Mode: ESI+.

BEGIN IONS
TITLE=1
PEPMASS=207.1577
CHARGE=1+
59.0511 11
73.0659 100 C4H9O+ (loss of C6H14O3)
131.1051 38
207.1593 67 C10H23O4+ (precursor)
END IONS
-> C10H23O4+; most likely C10H22O4 as [M+H]+. No structure assigned. Likely class: Organooxygen compounds. Elutes at 32 s.
Chance of each structure for C10H22O4 [M+H]+: COCC(C)OCC(C)OCC(C)O 44%; 2-[2-(2-methoxypropoxy)propoxy]propan-1-ol, COC(C)COC(C)COC(C)CO 4%; none of these 52%

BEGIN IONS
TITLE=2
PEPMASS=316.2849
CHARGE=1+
69.0719 5
81.0705 3
95.0866 4 C7H11+
97.1027 6
109.1019 4
123.1184 4
245.2292 7
253.2507 8 C17H33O+ (loss of CH5NO2)
256.2629 96 C16H34NO+ (loss of C2H4O2)
256.9648 7
263.2357 9 C18H31O+ (loss of 2 H2O + NH3)
281.2472 90 C18H33O2+ (loss of H2O + NH3)
299.2572 39 C18H35O3+ (loss of NH3)
316.2854 100 C18H38NO3+ (precursor)
END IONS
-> Composition C18H38NO3+; not identified further. Elutes at 60 s.

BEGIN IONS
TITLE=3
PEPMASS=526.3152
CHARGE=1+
106.0510 4
133.0855 3
155.0109 5 C3H8O5P+
184.0678 3
267.2644 3
327.2008 8
341.3050 100 C21H41O3+ (loss of C3H8NO6P)
354.2896 5
385.2655 3
421.2734 18 C21H42O6P+ (loss of C3H7NO3)
467.2543 5
508.2991 25
509.3914 3
526.3110 92 C24H49NO9P+ (precursor)
END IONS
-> Composition C24H49NO9P+; not identified further. Elutes at 102 s.

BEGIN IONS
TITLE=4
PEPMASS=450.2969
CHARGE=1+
67.0590 1
81.0708 1 C6H9+
85.0290 2
95.0852 1 C7H11+
155.0100 1 C3H8O5P+
195.0372 1
278.2842 22 C19H36N+ (loss of C3H9O6P)
296.2943 12 C19H38NO+ (loss of C3H7O5P)
358.2344 1
376.2580 6
390.2685 2
391.2703 5
432.2850 11 C22H43NO5P+ (loss of H2O)
450.2973 100 C22H45NO6P+ (precursor)
END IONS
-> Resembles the [M+H]+ spectrum of LPE O-16:1 (m/z 438.2979); the precursor differs by +C. Formula C22H44NO6P, [M+H]+. The scaffold is a hypothesis. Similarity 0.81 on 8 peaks. Elutes at 114 s.

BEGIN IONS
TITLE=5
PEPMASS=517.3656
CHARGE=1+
131.0688 7
148.8852 10
149.0730 13
195.0344 6
232.9829 85
250.9917 16
261.1227 10
310.2748 31 C19H36NO2+
323.2257 15 C16H35O4S+ (loss of C11H18N2O)
338.2019 5 C15H32NO5S+ (loss of C12H21N)
387.3026 100
499.3562 53 C27H51N2O4S+ (loss of H2O)
499.3819 14
517.3688 47 C27H53N2O5S+ (precursor)
END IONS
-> C27H53N2O5S+; most likely C27H52N2O5S as [M+H]+. No structure assigned. Elutes at 196 s.
Chance of each structure for C27H52N2O5S [M+H]+: CCCCCCCCCCCCCCCC(=O)SCCNC(=O)CCNC(=O)C(O)C(C)(C)CO (in silico) 15%; none of these 85%

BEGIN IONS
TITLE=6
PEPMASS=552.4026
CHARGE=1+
86.0970 1
104.1076 5 C5H14NO+
125.0002 1 C2H6O4P+
184.0729 21 C5H15NO4P+
258.1078 1
369.3351 1 C23H45O3+ (loss of C5H14NO4P)
475.3158 1
534.3880 11 C28H57NO6P+ (loss of H2O)
550.6234 1
552.4003 100 C28H59NO7P+ (precursor)
END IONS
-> [M+H]+ of LPC 20:0, C28H58NO7P (rule-based lipid annotation). Elutes at 209 s.

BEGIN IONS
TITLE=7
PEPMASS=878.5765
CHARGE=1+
415.1805 5
471.2339 5
527.3008 16
581.2394 12 C25H42O13P+
583.3586 4 C28H56O10P+
601.5245 8
619.2825 9
637.3030 9
675.3547 6
693.3583 10 C33H58O13P+ (loss of C12H27N)
731.4169 10
749.4227 14 C37H66O13P+ (loss of C8H19N)
749.4566 4 C38H70O12P+ (loss of C7H15NO)
878.5795 100 C45H85NO13P+ (precursor)
END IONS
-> Formula only (level 4): ion C45H85NO13P+; adduct uncertain. Elutes at 248 s.

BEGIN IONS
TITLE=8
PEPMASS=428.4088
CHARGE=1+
290.9334 2
368.3882 78 C24H50NO+ (loss of C2H4O2)
369.2972 3
428.4097 100 C26H54NO3+ (precursor)
END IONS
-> Composition C26H54NO3+; not identified further. Elutes at 254 s.

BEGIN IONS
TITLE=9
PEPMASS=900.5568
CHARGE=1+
279.0922 2
337.2733 4
623.4993 100
840.4549 3
883.5298 17 C47H80O13P+ (loss of NH3)
900.5547 18 C47H83NO13P+ (precursor)
END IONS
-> PI 38:6, C47H79O13P, [M+NH4]+; phosphatidylinositol by its class-specific fragments. Sum composition; the individual chains are not resolved. Elutes at 294 s.

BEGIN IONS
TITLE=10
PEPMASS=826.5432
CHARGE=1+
549.4869 100 C35H65O4+
809.5206 15 C41H78O13P+ (loss of NH3)
826.5462 15 C41H81NO13P+ (precursor)
END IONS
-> PI 32:1, C41H77O13P, [M+NH4]+; phosphatidylinositol by its class-specific fragments. Elutes at 306 s.

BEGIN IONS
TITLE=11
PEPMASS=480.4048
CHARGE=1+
100.1131 4
135.1157 3 C10H15+
139.0753 6 C8H11O2+
174.1488 7 C9H20NO2+
289.2892 3 C21H37+ (loss of C8H17NO4)
307.2947 6
339.2894 5 C21H39O3+ (loss of C8H15NO)
399.3552 4
403.3600 3
417.3711 4 C28H49O2+ (loss of CH5NO2)
439.3546 29
445.3645 68 C29H49O3+ (loss of H2O + NH3)
463.3785 12 C29H51O4+ (loss of NH3)
480.4026 100 C29H54NO4+ (precursor)
END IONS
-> C29H54NO4+; most likely C29H50O4 as [M+NH4]+. No structure assigned. Elutes at 307 s.

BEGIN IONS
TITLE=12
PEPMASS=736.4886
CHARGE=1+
184.0723 82 C5H15NO4P+
185.0768 13
262.2525 42 C18H32N+
264.2748 7
313.2801 12
550.5518 9
556.5368 19
574.5454 7
577.5062 7
595.4732 100 C39H63O4+ (loss of C2H8NO4P)
595.5258 88
678.5050 27
678.5276 11
736.4872 97 C41H71NO8P+ (precursor)
END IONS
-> Composition C41H71NO8P+; not identified further. Likely class: Glycerophospholipids. Elutes at 344 s.

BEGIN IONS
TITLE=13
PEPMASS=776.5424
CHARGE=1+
184.0721 3
591.5323 100 C38H71O4+ (loss of C3H8NO6P)
718.5354 10 C39H77NO8P+ (loss of C2H2O2)
776.5422 48 C41H79NO10P+ (precursor)
END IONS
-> Lipid: PS 35:1 (C41H78NO10P, [M+H]+). Elutes at 359 s.

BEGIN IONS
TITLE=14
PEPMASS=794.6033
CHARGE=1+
184.0728 100 C5H15NO4P+
207.9960 9
339.2881 16 C21H39O3+
341.3007 11
369.3484 17
370.3556 11
371.3549 14 C26H45N+•
605.5353 9
651.5294 93
653.5463 29
699.2559 9
706.5261 8
707.5328 39 C42H76O6P+ (loss of C4H9NO)
777.5431 26
END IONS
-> Lipid: PC O-38:5 (C46H84NO7P, [M+H]+). Elutes at 367 s.

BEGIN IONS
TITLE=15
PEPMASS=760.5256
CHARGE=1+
124.9999 3
184.0733 100 C5H15NO4P+
185.0762 39
186.0776 17
606.5524 4
758.1256 7
END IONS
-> Lipid: PC O-36:8 (C44H74NO7P, [M+H]+). Sum composition; the individual chains are not resolved. Elutes at 392 s.

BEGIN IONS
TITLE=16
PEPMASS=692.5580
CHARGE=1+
125.0004 1
184.0733 52 C5H15NO4P+
577.5189 15 C37H69O4+ (loss of CH10NO3P)
690.3323 2
692.5555 100 C38H79NO7P+ (precursor)
END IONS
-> [M+H]+ of PC O-30:0, C38H78NO7P (rule-based lipid annotation). Elutes at 394 s.

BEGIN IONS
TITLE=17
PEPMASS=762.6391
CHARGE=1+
86.0981 3
125.0000 8 C2H6O4P+
184.0732 100 C5H15NO4P+
185.0759 56
186.0777 33
497.3439 2
760.1442 14
END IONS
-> ether phosphatidylcholine; PC O-35:0; C43H88NO7P; [M+H]+. Elutes at 410 s.

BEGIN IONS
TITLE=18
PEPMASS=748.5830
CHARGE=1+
184.0729 24 C5H15NO4P+
313.2734 2 C19H37O3+
551.5009 2 C35H67O4+ (loss of C6H16NO4P)
551.5557 1 C40H71+ (loss of CH12NO8P)
568.5620 1
569.5694 2 C40H73O+ (loss of CH10NO7P)
604.5358 3
605.5406 4
606.5455 3 C38H72NO4+ (loss of C3H11O4P)
607.5458 11
705.4855 1
731.6216 3
746.1834 1
748.5800 100 C41H83NO8P+ (precursor)
END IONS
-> Fragments are those of a phosphatidylcholine. Mass fits PC 33:0, C41H82NO8P, as [M+H]+. Only the total of carbons and double bonds is known. Elutes at 419 s.

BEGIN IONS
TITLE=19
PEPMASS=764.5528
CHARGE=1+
184.0734 20 C5H15NO4P+
185.0779 6
186.0767 6
280.3013 4 C19H38N+
293.2860 4
361.2737 12 C23H37O3+
378.2759 37 C19H41NO4P+
387.2892 100 C25H39O3+
389.3085 6
404.2921 9
452.3126 3
510.2961 6 C27H45NO6P+
623.5365 43
746.5386 3
END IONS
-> Composition C44H79NO7P+; not identified further. Likely class: Glycerophospholipids. Elutes at 430 s.

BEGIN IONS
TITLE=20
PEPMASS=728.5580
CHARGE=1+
265.2525 6 C18H33O+
292.2998 9 C20H38N+
305.2839 8 C21H37O+
308.2944 4 C20H38NO+
337.2734 25 C21H37O3+
339.2878 100 C21H39O3+
390.2749 96 C20H41NO4P+
392.2920 13
462.2970 19 C23H45NO6P+
464.3124 6 C23H47NO6P+
587.5361 68 C39H71O3+ (loss of C2H8NO4P)
710.5461 11 C41H77NO6P+ (loss of H2O)
726.2221 5
728.5529 51 C41H79NO7P+ (precursor)
END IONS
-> C41H79NO7P+; most likely C41H78NO7P as [M+H]+. No structure assigned. Likely class: Glycerophospholipids. Elutes at 447 s.

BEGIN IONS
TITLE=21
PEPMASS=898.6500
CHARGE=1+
184.0735 4
713.6425 100 C47H85O4+ (loss of C3H8NO6P)
840.6442 30 C48H91NO8P+ (loss of C2H2O2)
898.6500 78 C50H93NO10P+ (precursor)
END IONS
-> PS 44:3, C50H92NO10P, [M+H]+; phosphatidylserine by its class-specific fragments. Sum composition; the individual chains are not resolved. Elutes at 459 s.

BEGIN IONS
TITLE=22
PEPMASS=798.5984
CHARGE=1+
184.0730 5
264.2686 8 C18H34N+
265.2721 7
266.2751 2
599.5940 2
600.5956 8 C37H78NO4+ (loss of C8H7O4P)
616.6015 4 C41H78NO2+ (loss of C4H7O6P)
617.6021 8
618.6066 27
636.6179 5
657.5796 100 C43H77O4+ (loss of C2H8NO4P)
780.6590 80
END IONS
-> phosphatidylethanolamine; PE 40:3; C45H84NO8P; [M+H]+. Elutes at 463 s.

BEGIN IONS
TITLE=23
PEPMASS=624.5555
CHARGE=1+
263.2365 3
264.2676 3
265.2723 5
266.2774 3
325.2721 10 C20H37O3+
327.2881 51 C20H39O3+
337.2726 45 C21H37O3+
339.2885 17 C21H39O3+
589.5161 100 C38H69O4+ (loss of H2O + NH3)
606.6042 18
607.5271 5 C38H71O5+ (loss of NH3)
624.5540 43 C38H74NO5+ (precursor)
END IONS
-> [M+NH4]+ of DG 35:2, C38H70O5 (rule-based lipid annotation). Elutes at 475 s.

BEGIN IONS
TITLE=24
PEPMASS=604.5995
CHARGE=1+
252.2676 6 C17H34N+
264.2686 50 C18H34N+
282.2783 8 C18H36NO+
340.3598 2
574.5803 1
586.5912 10 C40H76NO+ (loss of H2O)
604.6009 100 C40H78NO2+ (precursor)
END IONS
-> Composition C40H78NO2+; not identified further. Likely class: Sphingolipids. Elutes at 477 s.

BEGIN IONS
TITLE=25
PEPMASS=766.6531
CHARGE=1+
252.2680 2 C17H34N+
264.2686 21 C18H34N+
282.2775 2 C18H36NO+
340.3571 1
574.5894 1 C39H76NO+ (loss of C7H12O6)
586.5895 10 C40H76NO+ (loss of C6H12O6)
588.6042 3 C40H78NO+ (loss of C6H10O6)
604.5991 5 C40H78NO2+ (loss of C6H10O5)
764.1846 1
766.6516 100 C46H88NO7+ (precursor)
END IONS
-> Composition C46H88NO7+; not identified further. Elutes at 478 s.

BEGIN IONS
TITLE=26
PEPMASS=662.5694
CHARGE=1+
203.1790 5 C15H23+
269.2276 4 C20H29+
287.2374 7 C20H31O+
297.2584 5 C22H33+
313.2725 50 C19H37O3+
315.2689 12 C22H35O+
339.2900 14 C21H39O3+
341.3051 42 C21H41O3+
361.2733 6 C23H37O3+
363.2891 3 C23H39O3+
389.3064 34 C25H41O3+
627.5333 36 C41H71O4+ (loss of H2O + NH3)
645.5439 64 C41H73O5+ (loss of NH3)
662.5680 100 C41H76NO5+ (precursor)
END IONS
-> DG 38:4, C41H72O5, [M+NH4]+; diacylglycerol by its class-specific fragments. Elutes at 481 s.

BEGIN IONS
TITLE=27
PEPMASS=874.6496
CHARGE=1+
184.0742 6 C5H15NO4P+
689.6400 100
816.6451 48 C46H91NO8P+ (loss of C2H2O2)
874.6507 40 C48H93NO10P+ (precursor)
END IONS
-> C48H93NO10P+; most likely C48H92NO10P as [M+H]+. No structure assigned. Likely class: Glycerophospholipids. Elutes at 482 s.

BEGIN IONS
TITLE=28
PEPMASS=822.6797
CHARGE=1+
184.0747 6
264.2674 5 C18H34N+
625.6260 2 C44H81O+ (loss of C5H11NO7)
630.6172 2 C42H80NO2+ (loss of C7H12O6)
633.5767 2
642.6180 14 C43H80NO2+ (loss of C6H12O6)
643.6350 2 C44H83O2+ (loss of C5H9NO6)
644.6304 4 C43H82NO2+ (loss of C6H10O6)
659.5879 2 C42H77NO4+•
660.6224 4 C47H80O+•
681.5690 3 C41H77O7+ (loss of C8H15NO)
779.5426 4
816.6492 15
822.6684 100
END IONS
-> Fragments are those of a hexosylceramide. Mass fits HexCer 18:1;O2/25:2, C49H91NO8, as [M+H]+. Elutes at 484 s.

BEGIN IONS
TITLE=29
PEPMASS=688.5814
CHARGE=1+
131.0866 2
173.1322 2
185.1296 2
201.1637 2
295.2423 4 C22H31+
313.2515 11 C22H33O+
341.3044 44 C21H41O3+
361.2661 3
367.3220 15 C23H43O3+
387.2895 30 C25H39O3+
531.4341 3
653.5449 37
671.5573 56 C43H75O5+ (loss of NH3)
688.5844 100 C43H78NO5+ (precursor)
END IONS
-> C43H78NO5+; most likely C43H74O5 as [M+NH4]+. No structure assigned. Likely class: Glycerolipids. Elutes at 493 s.

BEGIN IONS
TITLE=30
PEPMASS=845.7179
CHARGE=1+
184.0731 2
252.2678 2
264.2685 9 C18H34N+
384.3824 2
618.6169 8 C41H80NO2+
630.6151 29
632.6317 6 C42H82NO2+
648.6260 45 C42H82NO3+ (loss of C6H15NO6)
666.6387 7 C42H84NO4+ (loss of C6H13NO5)
810.6766 100 C48H92NO8+ (loss of H2O + NH3)
828.6872 26 C48H94NO9+ (loss of NH3)
END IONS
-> C48H97N2O9+; most likely C48H93NO9 as [M+NH4]+. No structure assigned. Likely class: Sphingolipids. Elutes at 499 s.

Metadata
Organism: Mus musculus
Treatment: high-fat diet (54% kcal lard)
Time: 36 weeks of age
Method: QTOF positive mode
Strain: BKS (C57BLKS/J)
Genotype: wild type
Material: sciatic nerve
Dataset: Metabolomics Workbench ST000780 - GNPS - High fat diet and sciatic nerves functions
Keywords: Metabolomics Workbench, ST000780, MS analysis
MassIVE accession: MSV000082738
